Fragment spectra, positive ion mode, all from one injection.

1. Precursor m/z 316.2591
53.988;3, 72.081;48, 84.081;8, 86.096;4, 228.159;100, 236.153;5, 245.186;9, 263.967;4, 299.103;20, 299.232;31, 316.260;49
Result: C16H34N3O3+; most likely C16H33N3O3 as [M+H]+. No structure assigned. Estimated probability 0.95. Observed at 58 s.
Chance of each structure for C16H33N3O3 [M+H]+: NCCCCNCCCNC(=O)CCCCCCCC(=O)O (in silico) 14% | NCCCNCCCCNC(=O)CCCCCCCC(=O)O (in silico) 6% | none of these 80%
Annotated peaks: 72.081 C4H10N+ | 84.081 C5H10N+ | 228.159 C12H22NO3+ | 245.186 C12H25N2O3+ | 299.232 C16H31N2O3+ | 316.260 precursor

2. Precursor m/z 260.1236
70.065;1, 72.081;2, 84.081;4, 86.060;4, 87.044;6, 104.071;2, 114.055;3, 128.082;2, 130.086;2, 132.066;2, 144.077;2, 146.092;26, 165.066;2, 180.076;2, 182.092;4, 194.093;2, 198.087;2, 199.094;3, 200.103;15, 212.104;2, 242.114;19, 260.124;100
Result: Composition C10H18N3O5+; not identified further. Estimated probability 0.98. Observed at 17 s.
Annotated peaks: 70.065 C4H8N+ | 72.081 C4H10N+ | 84.081 C5H10N+ | 86.060 C4H8NO+ | 87.044 C4H7O2+ | 104.071 C4H10NO2+ | 114.055 C5H8NO2+ | 128.082 C5H10N3O+ | 130.086 C6H12NO2+ | 132.066 C5H10NO3+ | 144.077 C5H10N3O2+ | 146.092 C5H12N3O2+ | 165.066 C8H9N2O2+ | 180.076 C8H10N3O2+ | 182.092 C8H12N3O2+ | 194.093 C9H12N3O2+ | 198.087 C8H12N3O3+ | 200.103 C8H14N3O3+ | 212.104 C9H14N3O3+ | 242.114 C10H16N3O4+ | 260.124 precursor

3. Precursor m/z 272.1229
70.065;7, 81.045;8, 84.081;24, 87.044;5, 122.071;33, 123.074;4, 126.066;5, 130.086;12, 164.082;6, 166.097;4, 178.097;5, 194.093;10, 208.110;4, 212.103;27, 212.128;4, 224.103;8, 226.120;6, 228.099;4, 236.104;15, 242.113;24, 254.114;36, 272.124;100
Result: Composition C11H18N3O5+; not identified further. Estimated probability 0.98. Observed at 20 s.
Annotated peaks: 70.065 C4H8N+ | 81.045 C4H5N2+ | 84.081 C5H10N+ | 87.044 C4H7O2+ | 122.071 C6H8N3+ | 126.066 C5H8N3O+ | 130.086 C6H12NO2+ | 164.082 C8H10N3O+ | 166.097 C8H12N3O+ | 178.097 C9H12N3O+ | 194.093 C9H12N3O2+ | 212.103 C9H14N3O3+ | 224.103 C10H14N3O3+ | 236.104 C11H14N3O3+ | 242.113 C10H16N3O4+ | 254.114 C11H16N3O4+ | 272.124 precursor

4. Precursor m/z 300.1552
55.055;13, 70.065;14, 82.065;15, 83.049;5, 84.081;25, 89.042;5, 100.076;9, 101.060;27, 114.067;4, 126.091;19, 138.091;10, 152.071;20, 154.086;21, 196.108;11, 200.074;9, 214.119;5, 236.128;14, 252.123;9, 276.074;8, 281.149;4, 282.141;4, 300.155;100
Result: Tentative composition C13H22N3O5+. Another ion of the same compound would help confirm this. Estimated probability 0.84. Observed at 33 s.
Annotated peaks: 55.055 C4H7+ | 70.065 C4H8N+ | 82.065 C5H8N+ | 83.049 C5H7O+ | 84.081 C5H10N+ | 100.076 C5H10NO+ | 101.060 C5H9O2+ | 114.067 C4H8N3O+ | 126.091 C7H12NO+ | 138.091 C8H12NO+ | 152.071 C8H10NO2+ | 154.086 C8H12NO2+ | 196.108 C9H14N3O2+ | 214.119 C9H16N3O3+ | 300.155 precursor

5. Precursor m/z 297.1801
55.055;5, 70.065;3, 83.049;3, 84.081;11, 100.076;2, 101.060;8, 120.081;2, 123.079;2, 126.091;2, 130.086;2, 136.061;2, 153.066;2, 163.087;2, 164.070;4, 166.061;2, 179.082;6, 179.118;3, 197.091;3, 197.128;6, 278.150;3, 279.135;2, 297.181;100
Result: Formula only (level 4): C15H24N2O4, [M+H]+. Observed at 28 s.
Annotated peaks: 55.055 C4H7+ | 70.065 C4H8N+ | 83.049 C5H7O+ | 84.081 C5H10N+ | 100.076 C5H10NO+ | 101.060 C5H9O2+ | 120.081 C8H10N+ | 126.091 C7H12NO+ | 130.086 C6H12NO2+ | 136.061 C4H10NO4+ | 153.066 C7H9N2O2+ | 163.087 C9H11N2O+ | 164.070 C9H10NO2+ | 179.082 C9H11N2O2+ | 179.118 C10H15N2O+ | 197.091 C9H13N2O3+ | 197.128 C10H17N2O2+ | 297.181 precursor

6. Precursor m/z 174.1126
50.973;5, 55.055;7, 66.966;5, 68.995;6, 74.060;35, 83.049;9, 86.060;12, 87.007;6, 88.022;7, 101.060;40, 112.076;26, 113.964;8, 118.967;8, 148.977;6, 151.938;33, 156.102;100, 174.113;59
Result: C8H16NO3+; most likely C8H15NO3 as [M+H]+. No structure assigned. Estimated probability 0.82. Observed at 60 s.
Annotated peaks: 55.055 C4H7+ | 74.060 C3H8NO+ | 83.049 C5H7O+ | 86.060 C4H8NO+ | 87.007 C3H3O3+ | 101.060 C5H9O2+ | 112.076 C6H10NO+ | 156.102 C8H14NO2+ | 174.113 precursor

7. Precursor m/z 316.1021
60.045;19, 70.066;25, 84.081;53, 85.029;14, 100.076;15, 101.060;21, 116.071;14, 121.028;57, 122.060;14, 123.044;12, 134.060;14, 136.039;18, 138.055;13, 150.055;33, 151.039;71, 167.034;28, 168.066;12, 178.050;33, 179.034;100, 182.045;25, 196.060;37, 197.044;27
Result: Tentative composition C13H18NO8+. Estimated probability 0.76. Observed at 23 s.
Annotated peaks: 60.045 C2H6NO+ | 70.066 C4H8N+ | 84.081 C5H10N+ | 85.029 C4H5O2+ | 100.076 C5H10NO+ | 101.060 C5H9O2+ | 116.071 C5H10NO2+ | 121.028 C7H5O2+ | 122.060 C7H8NO+ | 123.044 C7H7O2+ | 134.060 C8H8NO+ | 136.039 C7H6NO2+ | 138.055 C7H8NO2+ | 150.055 C8H8NO2+ | 151.039 C8H7O3+ | 167.034 C8H7O4+ | 168.066 C8H10NO3+ | 178.050 C9H8NO3+ | 179.034 C9H7O4+ | 182.045 C8H8NO4+ | 196.060 C9H10NO4+ | 197.044 C9H9O5+

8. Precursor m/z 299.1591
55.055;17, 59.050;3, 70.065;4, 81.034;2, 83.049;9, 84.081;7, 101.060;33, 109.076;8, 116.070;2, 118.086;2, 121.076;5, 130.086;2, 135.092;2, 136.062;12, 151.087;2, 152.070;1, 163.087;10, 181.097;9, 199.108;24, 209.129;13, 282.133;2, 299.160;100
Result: Level 4: C14H22N2O5 | [M+H]+. Observed at 19 s.
Annotated peaks: 55.055 C4H7+ | 59.050 C3H7O+ | 70.065 C4H8N+ | 81.034 C5H5O+ | 83.049 C5H7O+ | 84.081 C5H10N+ | 101.060 C5H9O2+ | 109.076 C6H9N2+ | 116.070 C5H10NO2+ | 118.086 C5H12NO2+ | 121.076 C7H9N2+ | 130.086 C6H12NO2+ | 135.092 C8H11N2+ | 151.087 C8H11N2O+ | 163.087 C9H11N2O+ | 181.097 C9H13N2O2+ | 199.108 C9H15N2O3+ | 209.129 C11H17N2O2+ | 282.133 C14H20NO5+ | 299.160 precursor

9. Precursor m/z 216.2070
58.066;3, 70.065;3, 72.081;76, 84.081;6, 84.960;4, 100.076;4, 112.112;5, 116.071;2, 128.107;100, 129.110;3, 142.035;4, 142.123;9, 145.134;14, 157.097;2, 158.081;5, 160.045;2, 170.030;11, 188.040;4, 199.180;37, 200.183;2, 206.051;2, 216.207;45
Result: C11H26N3O+; most likely C11H25N3O as [M+H]+. No structure assigned. Class: Carboximidic acids and derivatives. Estimated probability 0.99. Observed at 17 s.
Chance of each structure for C11H25N3O [M+H]+: CCCC(=O)NCCCNCCCCN (in silico) 11% | N-[3-(4-aminobutylamino)propyl]-2-methylpropanamide, CC(C)C(=O)NCCCNCCCCN (in silico) 4% | none of these 85%
Annotated peaks: 72.081 C4H10N+ | 84.081 C5H10N+ | 100.076 C5H10NO+ | 112.112 C7H14N+ | 128.107 C7H14NO+ | 142.123 C8H16NO+ | 145.134 C7H17N2O+ | 199.180 C11H23N2O+ | 216.207 precursor

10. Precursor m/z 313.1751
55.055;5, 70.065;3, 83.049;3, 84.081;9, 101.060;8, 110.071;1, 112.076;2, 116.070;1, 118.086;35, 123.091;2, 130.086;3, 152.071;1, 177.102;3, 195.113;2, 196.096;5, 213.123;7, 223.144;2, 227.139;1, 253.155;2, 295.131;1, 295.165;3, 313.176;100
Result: Tentative composition C15H25N2O5+. Estimated probability 0.50. Observed at 23 s.
Annotated peaks: 55.055 C4H7+ | 70.065 C4H8N+ | 83.049 C5H7O+ | 84.081 C5H10N+ | 101.060 C5H9O2+ | 112.076 C6H10NO+ | 118.086 C5H12NO2+ | 123.091 C7H11N2+ | 130.086 C6H12NO2+ | 177.102 C10H13N2O+ | 195.113 C10H15N2O2+ | 213.123 C10H17N2O3+ | 223.144 C12H19N2O2+ | 253.155 C13H21N2O3+ | 295.165 C15H23N2O4+ | 313.176 precursor

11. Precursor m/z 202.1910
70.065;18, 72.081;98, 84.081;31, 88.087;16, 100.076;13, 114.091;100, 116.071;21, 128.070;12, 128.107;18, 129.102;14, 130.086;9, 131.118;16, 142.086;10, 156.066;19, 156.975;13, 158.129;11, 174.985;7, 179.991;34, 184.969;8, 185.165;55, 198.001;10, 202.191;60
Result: C10H24N3O+; most likely C10H23N3O as [M+H]+. No structure assigned. Estimated probability 0.95. Observed at 18 s.
Chance of each structure for C10H23N3O [M+H]+: N-[4-(4-aminobutylamino)butyl]acetamide, CC(=O)NCCCCNCCCCN 19% | N-[3-(4-aminobutylamino)propyl]propanamide, CCC(=O)NCCCNCCCCN (in silico) 9% | none of these 72%
Annotated peaks: 70.065 C4H8N+ | 72.081 C4H10N+ | 84.081 C5H10N+ | 88.087 C3H10N3+ | 100.076 C5H10NO+ | 114.091 C6H12NO+ | 128.107 C7H14NO+ | 129.102 C6H13N2O+ | 131.118 C6H15N2O+ | 158.129 C7H16N3O+ | 185.165 C10H21N2O+ | 202.191 precursor

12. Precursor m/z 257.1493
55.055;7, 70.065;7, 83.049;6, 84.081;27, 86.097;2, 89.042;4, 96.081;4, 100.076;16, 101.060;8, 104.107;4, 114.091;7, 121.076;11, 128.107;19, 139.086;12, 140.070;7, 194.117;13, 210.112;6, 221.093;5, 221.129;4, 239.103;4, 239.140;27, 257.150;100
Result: Tentative composition C12H21N2O4+. Estimated probability 0.53. Observed at 29 s.
Annotated peaks: 55.055 C4H7+ | 70.065 C4H8N+ | 83.049 C5H7O+ | 84.081 C5H10N+ | 86.097 C5H12N+ | 96.081 C6H10N+ | 100.076 C5H10NO+ | 101.060 C5H9O2+ | 104.107 C5H14NO+ | 114.091 C6H12NO+ | 121.076 C7H9N2+ | 128.107 C7H14NO+ | 139.086 C7H11N2O+ | 140.070 C7H10NO2+ | 194.117 C11H16NO2+ | 210.112 C11H16NO3+ | 221.129 C12H17N2O2+ | 239.140 C12H19N2O3+ | 257.150 precursor

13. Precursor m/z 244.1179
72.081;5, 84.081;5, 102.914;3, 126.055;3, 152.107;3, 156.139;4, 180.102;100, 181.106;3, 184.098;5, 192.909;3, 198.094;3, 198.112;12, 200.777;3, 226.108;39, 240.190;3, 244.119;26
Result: C11H18NO5+; most likely C11H17NO5 as [M+H]+. No structure assigned. Estimated probability 0.74. Observed at 71 s.
Annotated peaks: 72.081 C4H10N+ | 84.081 C5H10N+ | 180.102 C10H14NO2+ | 198.112 C10H16NO3+ | 226.108 C11H16NO4+ | 244.119 precursor

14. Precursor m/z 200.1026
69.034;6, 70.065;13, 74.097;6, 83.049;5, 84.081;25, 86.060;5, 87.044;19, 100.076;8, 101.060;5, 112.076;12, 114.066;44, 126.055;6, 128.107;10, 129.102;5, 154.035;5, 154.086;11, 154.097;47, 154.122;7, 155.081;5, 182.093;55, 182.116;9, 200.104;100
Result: C8H14N3O3+; most likely C8H13N3O3 as [M+H]+. No structure assigned. Estimated probability 0.74. Observed at 21 s.
Annotated peaks: 69.034 C4H5O+ | 70.065 C4H8N+ | 74.097 C4H12N+ | 83.049 C5H7O+ | 84.081 C5H10N+ | 86.060 C4H8NO+ | 87.044 C4H7O2+ | 100.076 C5H10NO+ | 101.060 C5H9O2+ | 112.076 C6H10NO+ | 114.066 C4H8N3O+ | 126.055 C6H8NO2+ | 128.107 C7H14NO+ | 129.102 C6H13N2O+ | 154.097 C7H12N3O+ | 155.081 C7H11N2O2+ | 182.093 C8H12N3O2+ | 200.104 precursor

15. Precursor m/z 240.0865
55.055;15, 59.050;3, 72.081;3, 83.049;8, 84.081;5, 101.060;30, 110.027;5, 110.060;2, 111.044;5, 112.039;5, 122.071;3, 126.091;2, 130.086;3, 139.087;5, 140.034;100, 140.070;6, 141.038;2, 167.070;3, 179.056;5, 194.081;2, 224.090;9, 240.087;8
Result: C11H14NO5+; most likely C11H13NO5 as [M+H]+. No structure assigned. Class: Pyridines and derivatives. Estimated probability 0.96. Observed at 22 s.
Annotated peaks: 55.055 C4H7+ | 83.049 C5H7O+ | 84.081 C5H10N+ | 101.060 C5H9O2+ | 111.044 C6H7O2+ | 112.039 C5H6NO2+ | 140.034 C6H6NO3+ | 140.070 C7H10NO2+ | 240.087 precursor

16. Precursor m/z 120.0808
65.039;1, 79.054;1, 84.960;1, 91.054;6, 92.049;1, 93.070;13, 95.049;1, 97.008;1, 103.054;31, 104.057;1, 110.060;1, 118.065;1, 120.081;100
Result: Composition C8H10N+; not identified further. Estimated probability 1.00. Observed at 29 s.
Annotated peaks: 91.054 C7H7+ | 93.070 C7H9+ | 103.054 C8H7+ | 120.081 precursor

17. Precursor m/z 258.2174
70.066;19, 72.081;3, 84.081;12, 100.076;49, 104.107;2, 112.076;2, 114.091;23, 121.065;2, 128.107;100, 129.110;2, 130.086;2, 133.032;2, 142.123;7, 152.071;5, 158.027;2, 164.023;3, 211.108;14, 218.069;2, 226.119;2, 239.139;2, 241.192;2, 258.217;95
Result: Tentative composition C13H28N3O2+. Estimated probability 0.78. Observed at 31 s.
Annotated peaks: 70.066 C4H8N+ | 84.081 C5H10N+ | 100.076 C5H10NO+ | 114.091 C6H12NO+ | 128.107 C7H14NO+ | 142.123 C8H16NO+ | 258.217 precursor

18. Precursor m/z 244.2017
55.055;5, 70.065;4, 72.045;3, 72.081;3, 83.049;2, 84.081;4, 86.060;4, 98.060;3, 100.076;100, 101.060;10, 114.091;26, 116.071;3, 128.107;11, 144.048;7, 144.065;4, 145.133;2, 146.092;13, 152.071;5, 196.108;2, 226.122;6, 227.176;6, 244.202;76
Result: Composition C12H26N3O2+; not identified further. Estimated probability 0.99. Observed at 22 s.
Annotated peaks: 55.055 C4H7+ | 84.081 C5H10N+ | 100.076 C5H10NO+ | 101.060 C5H9O2+ | 114.091 C6H12NO+ | 128.107 C7H14NO+ | 146.092 C5H12N3O2+ | 227.176 C12H23N2O2+ | 244.202 precursor

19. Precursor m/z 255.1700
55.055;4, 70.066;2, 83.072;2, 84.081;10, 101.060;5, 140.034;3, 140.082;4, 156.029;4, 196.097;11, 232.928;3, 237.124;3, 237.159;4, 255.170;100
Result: Tentative composition C13H23N2O3+. Estimated probability 0.65. Observed at 43 s.
Annotated peaks: 55.055 C4H7+ | 70.066 C4H8N+ | 84.081 C5H10N+ | 101.060 C5H9O2+ | 140.034 C6H6NO3+ | 196.097 C10H14NO3+ | 237.159 C13H21N2O2+ | 255.170 precursor

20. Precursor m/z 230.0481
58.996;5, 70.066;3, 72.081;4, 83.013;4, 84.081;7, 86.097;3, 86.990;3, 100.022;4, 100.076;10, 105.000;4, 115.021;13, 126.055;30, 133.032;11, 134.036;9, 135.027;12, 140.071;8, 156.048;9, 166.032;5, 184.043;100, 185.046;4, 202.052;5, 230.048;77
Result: Tentative composition C9H12NO4S+. Estimated probability 0.77. Observed at 33 s.
Annotated peaks: 58.996 C2H3S+ | 83.013 C4H3O2+ | 84.081 C5H10N+ | 100.076 C5H10NO+ | 105.000 C3H5O2S+ | 115.021 C5H7OS+ | 126.055 C6H8NO2+ | 133.032 C5H9O2S+ | 140.071 C7H10NO2+ | 156.048 C7H10NOS+ | 166.032 C8H8NOS+ | 184.043 C8H10NO2S+ | 202.052 C8H12NO3S+ | 230.048 precursor

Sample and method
Sample origin: Rattus norvegicus
Acquired on: Q Exactive
Preparation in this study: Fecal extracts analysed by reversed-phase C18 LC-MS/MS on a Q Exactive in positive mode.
Material: feces
Treatment: prebiotic diet
Project: ONR Primary - Rat - fecal
Keywords: ONR, Stool, metabolomics, sleep, GNPS
Accession: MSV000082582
